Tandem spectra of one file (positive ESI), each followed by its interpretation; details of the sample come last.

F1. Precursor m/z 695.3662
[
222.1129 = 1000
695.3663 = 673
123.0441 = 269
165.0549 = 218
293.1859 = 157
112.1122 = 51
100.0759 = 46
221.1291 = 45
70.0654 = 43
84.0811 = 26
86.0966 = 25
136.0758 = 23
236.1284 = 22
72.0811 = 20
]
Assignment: Fragment formulas: 293.1859 C16H25N2O3+, 222.1129 C12H16NO3+, 165.0549 C9H9O3+, 123.0441 C7H7O2+. Composition C37H51N4O9+; not identified further. Likely class: Phenols. RT 8.1 min.

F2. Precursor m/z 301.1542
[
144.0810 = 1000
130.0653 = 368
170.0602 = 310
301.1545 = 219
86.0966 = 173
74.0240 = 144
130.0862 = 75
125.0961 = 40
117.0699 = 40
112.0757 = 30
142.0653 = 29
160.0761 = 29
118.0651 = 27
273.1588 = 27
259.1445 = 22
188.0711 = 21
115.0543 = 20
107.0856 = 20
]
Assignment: Fragments: 170.0602 C11H8NO+, 144.0810 C10H10N+, 130.0862 C6H12NO2+, 130.0653 C9H8N+, 86.0966 C5H12N+, 74.0240 C2H4NO2+. Composition C17H21N2O3+; not identified further. RT 8.2 min.

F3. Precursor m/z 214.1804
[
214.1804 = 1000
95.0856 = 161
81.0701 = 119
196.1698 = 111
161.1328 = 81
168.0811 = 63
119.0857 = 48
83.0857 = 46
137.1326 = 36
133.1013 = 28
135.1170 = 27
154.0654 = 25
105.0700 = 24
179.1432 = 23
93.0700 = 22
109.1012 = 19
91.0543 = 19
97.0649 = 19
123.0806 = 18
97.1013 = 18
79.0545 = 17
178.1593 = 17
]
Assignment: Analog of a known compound (CCCC(C)CC(CN)CC(=O)O); mass difference +26.0157, +C2H2. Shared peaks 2, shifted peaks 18. Likely C12H23NO2, observed as [M+H]+. The link is tentative. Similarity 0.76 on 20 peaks. RT 8.1 min.

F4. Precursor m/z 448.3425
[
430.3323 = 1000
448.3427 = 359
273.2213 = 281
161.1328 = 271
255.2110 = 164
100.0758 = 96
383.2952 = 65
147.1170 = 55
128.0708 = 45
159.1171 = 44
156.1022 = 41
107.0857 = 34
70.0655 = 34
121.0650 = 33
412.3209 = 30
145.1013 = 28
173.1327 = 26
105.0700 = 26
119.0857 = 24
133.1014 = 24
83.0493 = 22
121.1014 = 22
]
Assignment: Composition C27H46NO4+; not identified further. Likely class: Steroids and steroid derivatives. RT 8.3 min.

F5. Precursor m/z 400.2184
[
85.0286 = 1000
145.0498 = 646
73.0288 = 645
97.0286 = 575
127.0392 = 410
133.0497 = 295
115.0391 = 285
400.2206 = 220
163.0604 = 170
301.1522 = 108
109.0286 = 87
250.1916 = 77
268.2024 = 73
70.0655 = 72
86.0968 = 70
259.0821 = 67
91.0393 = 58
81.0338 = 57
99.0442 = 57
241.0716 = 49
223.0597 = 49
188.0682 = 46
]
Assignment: Likely formula C16H30O10 ([M+NH4]+, ion C16H34NO10+). Likely class: Fatty Acyls. RT 8.2 min.
Possible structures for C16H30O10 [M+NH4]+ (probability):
  CC(C)CCOC1OC(COC2OCC(O)C(O)C2O)C(O)C(O)C1O (10%)
  CCCCCOC1OC(COC2OCC(O)C(O)C2O)C(O)C(O)C1O (in silico) (8%)
  other (82%)

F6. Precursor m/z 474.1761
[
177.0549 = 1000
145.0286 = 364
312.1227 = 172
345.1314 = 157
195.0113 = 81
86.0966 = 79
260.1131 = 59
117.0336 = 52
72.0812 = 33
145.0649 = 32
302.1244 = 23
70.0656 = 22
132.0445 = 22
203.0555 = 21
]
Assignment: Composition C24H28NO9+; not identified further. RT 8.2 min.

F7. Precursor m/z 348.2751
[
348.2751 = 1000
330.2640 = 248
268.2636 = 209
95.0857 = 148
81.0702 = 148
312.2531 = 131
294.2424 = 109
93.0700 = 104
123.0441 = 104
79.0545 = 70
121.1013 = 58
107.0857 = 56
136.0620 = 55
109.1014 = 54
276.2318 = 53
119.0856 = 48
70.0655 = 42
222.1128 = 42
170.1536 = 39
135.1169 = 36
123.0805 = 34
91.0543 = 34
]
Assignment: Likely formula C18H37NO5 ([M+H]+, ion C18H38NO5+). RT 8.0 min.

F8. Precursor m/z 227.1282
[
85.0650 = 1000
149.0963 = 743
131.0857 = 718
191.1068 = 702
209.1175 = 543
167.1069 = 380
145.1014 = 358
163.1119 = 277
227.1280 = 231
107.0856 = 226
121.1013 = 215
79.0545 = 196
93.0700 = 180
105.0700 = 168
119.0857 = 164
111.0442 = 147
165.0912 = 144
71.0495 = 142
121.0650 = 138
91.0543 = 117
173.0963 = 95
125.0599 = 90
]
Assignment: Composition C12H19O4+; not identified further. Likely class: Fatty Acyls. RT 8.1 min.

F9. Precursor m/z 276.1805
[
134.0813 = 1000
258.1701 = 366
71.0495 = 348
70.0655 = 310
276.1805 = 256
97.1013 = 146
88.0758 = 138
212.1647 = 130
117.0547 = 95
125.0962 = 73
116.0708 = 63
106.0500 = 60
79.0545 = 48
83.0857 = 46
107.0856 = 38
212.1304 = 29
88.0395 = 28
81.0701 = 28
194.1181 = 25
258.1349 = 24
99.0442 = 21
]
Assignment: Composition C13H26NO5+; not identified further. RT 8.1 min.

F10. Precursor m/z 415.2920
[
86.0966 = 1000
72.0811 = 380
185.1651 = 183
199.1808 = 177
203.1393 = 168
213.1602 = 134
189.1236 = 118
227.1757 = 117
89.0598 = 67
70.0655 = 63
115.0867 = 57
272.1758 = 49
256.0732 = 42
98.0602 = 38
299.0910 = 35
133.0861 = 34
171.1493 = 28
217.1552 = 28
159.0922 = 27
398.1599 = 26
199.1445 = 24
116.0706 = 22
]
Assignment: Fragments: 86.0966 C5H12N+, 72.0811 C4H10N+. Likely formula C20H38N4O5 ([M+H]+, ion C20H39N4O5+). RT 8.2 min.

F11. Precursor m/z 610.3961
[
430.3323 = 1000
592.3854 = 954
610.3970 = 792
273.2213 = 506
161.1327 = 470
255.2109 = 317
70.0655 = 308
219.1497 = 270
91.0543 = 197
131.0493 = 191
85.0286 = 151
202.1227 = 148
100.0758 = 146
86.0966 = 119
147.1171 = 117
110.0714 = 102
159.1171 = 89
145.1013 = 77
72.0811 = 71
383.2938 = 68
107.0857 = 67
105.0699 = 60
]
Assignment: Ion formula probably C33H56NO9+. Likely class: Steroids and steroid derivatives. RT 8.1 min.

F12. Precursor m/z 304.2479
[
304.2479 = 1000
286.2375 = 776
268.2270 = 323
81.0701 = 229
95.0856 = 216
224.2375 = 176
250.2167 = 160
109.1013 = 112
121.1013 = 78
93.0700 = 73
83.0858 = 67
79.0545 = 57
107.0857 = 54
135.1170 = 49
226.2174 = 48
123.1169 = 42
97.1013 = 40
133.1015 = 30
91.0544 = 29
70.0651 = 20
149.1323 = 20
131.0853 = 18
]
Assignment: Likely formula C16H33NO4 ([M+H]+, ion C16H34NO4+). RT 8.1 min.

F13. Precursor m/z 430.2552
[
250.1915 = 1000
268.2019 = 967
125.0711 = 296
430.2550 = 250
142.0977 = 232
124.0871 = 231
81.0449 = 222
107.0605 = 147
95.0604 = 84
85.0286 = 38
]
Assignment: Main product ions: 268.2019 C14H26N3O2+, 250.1915 C14H24N3O+. Likely formula C20H35N3O7 ([M+H]+, ion C20H36N3O7+). Likely class: Fatty Acyls. RT 8.1 min.
Possible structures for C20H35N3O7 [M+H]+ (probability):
  CCCCCCCC(=O)NC(COC1OC(CO)C(O)C(O)C1O)Cc1cnc[nH]1 (in silico) (22%)
  other (78%)

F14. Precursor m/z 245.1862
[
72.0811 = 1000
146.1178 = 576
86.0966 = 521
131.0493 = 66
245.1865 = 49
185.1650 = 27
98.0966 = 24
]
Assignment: Likely formula C12H24N2O3 ([M+H]+, ion C12H25N2O3+). Likely class: Carboxylic acids and derivatives. RT 8.0 min.

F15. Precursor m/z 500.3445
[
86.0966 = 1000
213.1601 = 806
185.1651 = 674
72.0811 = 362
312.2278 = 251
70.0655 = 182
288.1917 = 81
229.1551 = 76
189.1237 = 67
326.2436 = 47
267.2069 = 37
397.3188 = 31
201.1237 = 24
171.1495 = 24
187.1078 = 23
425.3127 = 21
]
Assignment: Likely formula C24H45N5O6 ([M+H]+, ion C24H46N5O6+). RT 8.1 min.
Possible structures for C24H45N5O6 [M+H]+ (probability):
  CC(C)CC(N)C(=O)NC(C(=O)NC(C(=O)NC(CC(C)C)C(=O)NCC(=O)O)C(C)C)C(C)C (in silico) (6%)
  CCC(C)C(NC(=O)C(N)C(C)C)C(=O)NC(C(=O)NC(C(=O)NCC(=O)O)C(C)CC)C(C)C (4%)
  other (90%)

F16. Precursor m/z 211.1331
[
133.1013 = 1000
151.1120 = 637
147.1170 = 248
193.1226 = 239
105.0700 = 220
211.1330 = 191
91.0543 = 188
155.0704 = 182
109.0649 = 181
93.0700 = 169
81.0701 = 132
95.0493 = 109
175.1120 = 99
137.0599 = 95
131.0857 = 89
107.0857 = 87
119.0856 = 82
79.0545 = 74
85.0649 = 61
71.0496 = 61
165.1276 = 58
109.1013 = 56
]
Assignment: Main product ions: 151.1120 C10H15O+, 147.1170 C11H15+, 133.1013 C10H13+. Jasmonic acid, C12H18O3, [M+H]+, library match (level 2). SMILES CCC=CCC1C(=O)CCC1CC(=O)O. RT 8.2 min.

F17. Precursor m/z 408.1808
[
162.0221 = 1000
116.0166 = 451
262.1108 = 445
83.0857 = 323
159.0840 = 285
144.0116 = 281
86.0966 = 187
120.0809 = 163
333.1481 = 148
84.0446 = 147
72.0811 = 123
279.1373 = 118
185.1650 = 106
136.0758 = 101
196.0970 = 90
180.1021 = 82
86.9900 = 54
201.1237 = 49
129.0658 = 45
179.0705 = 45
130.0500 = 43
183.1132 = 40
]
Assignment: Likely formula C16H29N3O7S ([M+H]+, ion C16H30N3O7S+). RT 8.2 min.
Possible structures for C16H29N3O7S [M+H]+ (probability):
  CCCC(CCO)SCC(NC(=O)CCC(N)C(=O)O)C(=O)NCC(=O)O (30%)
  other (70%)

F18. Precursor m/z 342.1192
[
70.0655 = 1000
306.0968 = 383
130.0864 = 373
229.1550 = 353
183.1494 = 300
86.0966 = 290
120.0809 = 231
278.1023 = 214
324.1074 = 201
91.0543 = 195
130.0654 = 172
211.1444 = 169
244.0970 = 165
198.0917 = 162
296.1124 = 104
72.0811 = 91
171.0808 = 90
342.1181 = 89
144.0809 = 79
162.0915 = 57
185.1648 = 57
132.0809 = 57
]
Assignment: Main product ions: 306.0968 C15H16NO6+, 130.0864 C6H12NO2+, 70.0655 C4H8N+. Likely formula C15H19NO8 ([M+H]+, ion C15H20NO8+). RT 8.1 min.
Possible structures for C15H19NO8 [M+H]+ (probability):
  O=C(O)C(Cc1ccccc1)NC(=O)C1OC(O)C(O)C(O)C1O (in silico) (17%)
  O=C(O)C(Cc1ccccc1)NCC(=O)C(O)C(O)C(O)C(=O)O (4%)
  other (79%)

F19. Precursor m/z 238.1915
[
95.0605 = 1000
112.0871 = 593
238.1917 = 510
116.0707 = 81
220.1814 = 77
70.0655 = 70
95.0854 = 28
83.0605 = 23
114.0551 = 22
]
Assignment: Composition C13H24N3O+; not identified further. Likely class: Fatty Acyls. RT 8.3 min.

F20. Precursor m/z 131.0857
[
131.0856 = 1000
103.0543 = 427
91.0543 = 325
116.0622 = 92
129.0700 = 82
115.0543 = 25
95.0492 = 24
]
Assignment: Fragments: 103.0543 C8H7+, 91.0543 C7H7+. Composition C10H11+; not identified further. RT 8.1 min.

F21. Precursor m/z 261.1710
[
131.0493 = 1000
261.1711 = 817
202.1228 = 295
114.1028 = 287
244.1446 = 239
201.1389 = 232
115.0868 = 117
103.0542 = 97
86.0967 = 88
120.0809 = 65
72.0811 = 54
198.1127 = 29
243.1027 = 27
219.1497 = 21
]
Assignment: Fragment formulas: 202.1228 C13H16NO+, 131.0493 C9H7O+. Likely formula C14H20N4O ([M+H]+, ion C14H21N4O+). RT 8.2 min.
Possible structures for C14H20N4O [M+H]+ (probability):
  N-[4-(diaminomethylideneamino)butyl]-3-phenylprop-2-enamide, N=C(N)NCCCCNC(=O)C=Cc1ccccc1 (in silico) (17%)
  other (83%)

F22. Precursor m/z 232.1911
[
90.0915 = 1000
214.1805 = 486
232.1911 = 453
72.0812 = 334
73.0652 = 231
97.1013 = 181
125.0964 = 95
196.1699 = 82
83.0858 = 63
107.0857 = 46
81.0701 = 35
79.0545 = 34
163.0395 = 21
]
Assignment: Fragments: 214.1805 C12H24NO2+, 90.0915 C4H12NO+, 72.0812 C4H10N+. Likely formula C12H25NO3 ([M+H]+, ion C12H26NO3+). RT 8.0 min.
Possible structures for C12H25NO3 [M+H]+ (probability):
  CCCCCC(O)CC(=O)NCCCCO (in silico) (11%)
  O=C(CCCCCCCO)NCCCCO (in silico) (7%)
  other (82%)

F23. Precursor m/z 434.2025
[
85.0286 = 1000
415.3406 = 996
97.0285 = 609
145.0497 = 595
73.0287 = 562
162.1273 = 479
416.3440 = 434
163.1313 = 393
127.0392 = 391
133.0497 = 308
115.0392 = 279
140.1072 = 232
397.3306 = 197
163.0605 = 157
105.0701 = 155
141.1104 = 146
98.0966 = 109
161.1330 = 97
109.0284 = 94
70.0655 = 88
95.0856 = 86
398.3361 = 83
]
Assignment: Peaks explained: 97.0285 C5H5O2+, 85.0286 C4H5O2+. Composition C19H32NO10+; not identified further. Likely class: Organooxygen compounds. RT 8.3 min.

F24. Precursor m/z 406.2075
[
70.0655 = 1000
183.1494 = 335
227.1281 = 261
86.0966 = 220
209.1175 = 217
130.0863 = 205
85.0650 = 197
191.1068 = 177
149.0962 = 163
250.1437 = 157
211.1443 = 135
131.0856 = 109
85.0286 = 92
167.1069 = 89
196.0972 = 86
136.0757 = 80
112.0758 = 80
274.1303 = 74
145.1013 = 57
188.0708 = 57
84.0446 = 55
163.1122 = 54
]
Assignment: Main product ions: 227.1281 C12H19O4+, 209.1175 C12H17O3+, 191.1068 C12H15O2+, 85.0650 C5H9O+. Composition C18H32NO9+; not identified further. RT 8.2 min.

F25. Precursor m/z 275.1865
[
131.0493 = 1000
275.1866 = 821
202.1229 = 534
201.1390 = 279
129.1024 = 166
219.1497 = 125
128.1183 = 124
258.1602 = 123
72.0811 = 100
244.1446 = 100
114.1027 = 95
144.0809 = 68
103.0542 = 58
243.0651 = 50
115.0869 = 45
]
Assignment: Likely formula C15H22N4O ([M+H]+, ion C15H23N4O+). Likely class: Cinnamic acids and derivatives. RT 8.3 min.
Possible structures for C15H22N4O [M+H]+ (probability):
  CNC(=N)NCCCCNC(=O)C=Cc1ccccc1 (in silico) (19%)
  other (81%)

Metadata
Source: Solanum lycopersicum
Mass spectrometer: Q Exactive
Study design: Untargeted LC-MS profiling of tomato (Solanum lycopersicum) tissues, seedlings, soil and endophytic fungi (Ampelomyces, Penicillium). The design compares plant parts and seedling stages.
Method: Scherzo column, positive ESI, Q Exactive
Extract: methanol-water (1:1)
Material: Locular Tissue
Project: Tomato Endophyte Positive Mode
Keywords: Tomato, Endophyte
Accession: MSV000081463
